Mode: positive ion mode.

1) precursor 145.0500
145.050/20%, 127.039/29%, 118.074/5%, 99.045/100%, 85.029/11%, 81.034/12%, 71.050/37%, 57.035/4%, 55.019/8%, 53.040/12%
Ion formula C6H9O4+; adduct and structure open. Confidence 1.00. Elutes at 0.5 min.
Assigned peaks: m/z 53.040 C4H5+ (loss of C2H4O4) | m/z 55.019 C3H3O+ (loss of C3H6O3) | m/z 57.035 C3H5O+ (loss of C3H4O3) | m/z 71.050 C4H7O+ (loss of C2H2O3) | m/z 81.034 C5H5O+ (loss of CH2O2 + H2O) | m/z 85.029 C4H5O2+ (loss of C2H4O2) | m/z 99.045 C5H7O2+ (loss of CH2O2) | m/z 127.039 C6H7O3+ (loss of H2O) | m/z 145.050 C6H9O4+ (precursor)

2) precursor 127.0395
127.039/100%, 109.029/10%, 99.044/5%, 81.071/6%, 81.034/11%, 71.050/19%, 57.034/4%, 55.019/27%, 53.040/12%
Ion formula C6H7O3+; adduct and structure open. Likely class: Pyrans. Confidence 1.00. Elutes at 0.5 min.
Assigned peaks: m/z 53.040 C4H5+ (loss of C2H2O3) | m/z 55.019 C3H3O+ (loss of C3H4O2) | m/z 57.034 C3H5O+ (loss of C3H2O2) | m/z 71.050 C4H7O+ (loss of C2O2) | m/z 81.034 C5H5O+ (loss of CH2O2) | m/z 99.044 C5H7O2+ (loss of CO) | m/z 109.029 C6H5O2+ (loss of H2O) | m/z 127.039 C6H7O3+ (precursor)

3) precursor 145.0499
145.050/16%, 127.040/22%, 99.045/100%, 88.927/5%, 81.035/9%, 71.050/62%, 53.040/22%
Ion formula C6H9O4+; adduct and structure open. Confidence 1.00. Elutes at 0.6 min.
Assigned peaks: m/z 53.040 C4H5+ (loss of C2H4O4) | m/z 71.050 C4H7O+ (loss of C2H2O3) | m/z 81.035 C5H5O+ (loss of CH2O2 + H2O) | m/z 99.045 C5H7O2+ (loss of CH2O2) | m/z 127.040 C6H7O3+ (loss of H2O) | m/z 145.050 C6H9O4+ (precursor)

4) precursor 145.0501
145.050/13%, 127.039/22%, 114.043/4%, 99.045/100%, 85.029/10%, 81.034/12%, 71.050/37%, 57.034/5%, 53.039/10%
Ion formula C6H9O4+; adduct and structure open. Confidence 1.00. Elutes at 0.4 min.
Assigned peaks: m/z 53.039 C4H5+ (loss of C2H4O4) | m/z 57.034 C3H5O+ (loss of C3H4O3) | m/z 71.050 C4H7O+ (loss of C2H2O3) | m/z 81.034 C5H5O+ (loss of CH2O2 + H2O) | m/z 85.029 C4H5O2+ (loss of C2H4O2) | m/z 99.045 C5H7O2+ (loss of CH2O2) | m/z 127.039 C6H7O3+ (loss of H2O) | m/z 145.050 C6H9O4+ (precursor)

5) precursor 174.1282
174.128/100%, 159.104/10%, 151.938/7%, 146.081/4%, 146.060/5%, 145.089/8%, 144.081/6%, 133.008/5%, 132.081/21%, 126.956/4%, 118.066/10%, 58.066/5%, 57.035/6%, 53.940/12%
Ion formula C12H16N+; adduct and structure open. Confidence 1.00. Elutes at 0.6 min.
Chance of each structure for C12H15N [M+H]+: 2,2,4-Trimethyl-1,2-dihydroquinoline, CC1=CC(C)(C)Nc2ccccc21 40% | not listed 60%
Assigned peaks: m/z 58.066 C3H8N+ | m/z 118.066 C8H8N+ (loss of C4H8) | m/z 132.081 C9H10N+ (loss of C3H6) | m/z 144.081 C10H10N+ (loss of C2H6) | m/z 145.089 C10H11N+• | m/z 159.104 C11H13N+• | m/z 174.128 C12H16N+ (precursor)

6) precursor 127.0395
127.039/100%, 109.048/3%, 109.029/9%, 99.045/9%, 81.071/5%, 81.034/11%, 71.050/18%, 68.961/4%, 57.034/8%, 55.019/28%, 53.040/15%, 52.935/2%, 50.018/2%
Ion formula C6H7O3+; adduct and structure open. Confidence 1.00. Elutes at 0.5 min.
Assigned peaks: m/z 53.040 C4H5+ (loss of C2H2O3) | m/z 55.019 C3H3O+ (loss of C3H4O2) | m/z 57.034 C3H5O+ (loss of C3H2O2) | m/z 71.050 C4H7O+ (loss of C2O2) | m/z 81.034 C5H5O+ (loss of CH2O2) | m/z 99.045 C5H7O2+ (loss of CO) | m/z 109.029 C6H5O2+ (loss of H2O) | m/z 127.039 C6H7O3+ (precursor)

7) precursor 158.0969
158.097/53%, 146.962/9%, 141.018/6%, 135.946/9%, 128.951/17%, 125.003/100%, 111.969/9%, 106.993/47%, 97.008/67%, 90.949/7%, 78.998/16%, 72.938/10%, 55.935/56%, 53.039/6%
No annotation. Elutes at 0.6 min.

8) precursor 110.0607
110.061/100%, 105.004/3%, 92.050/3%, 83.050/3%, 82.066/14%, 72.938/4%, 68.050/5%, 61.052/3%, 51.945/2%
Ion formula C6H8NO+; adduct and structure open. Confidence 1.00. Elutes at 0.6 min.
Assigned peaks: m/z 68.050 C4H6N+ (loss of C2H2O) | m/z 82.066 C5H8N+ (loss of CO) | m/z 83.050 C5H7O+ (loss of HCN) | m/z 92.050 C6H6N+ (loss of H2O) | m/z 110.061 C6H8NO+ (precursor)

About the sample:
Source: Mus musculus
MS platform: Q Exactive
Preparation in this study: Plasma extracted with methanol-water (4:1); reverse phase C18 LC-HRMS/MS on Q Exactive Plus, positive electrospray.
Run details: material: blood plasma; extract: methanol-water (4:1); health: healthy; treatment: antibiotics; method: C18 positive, Q Exactive Plus; strain: C57Bl/6j
Title: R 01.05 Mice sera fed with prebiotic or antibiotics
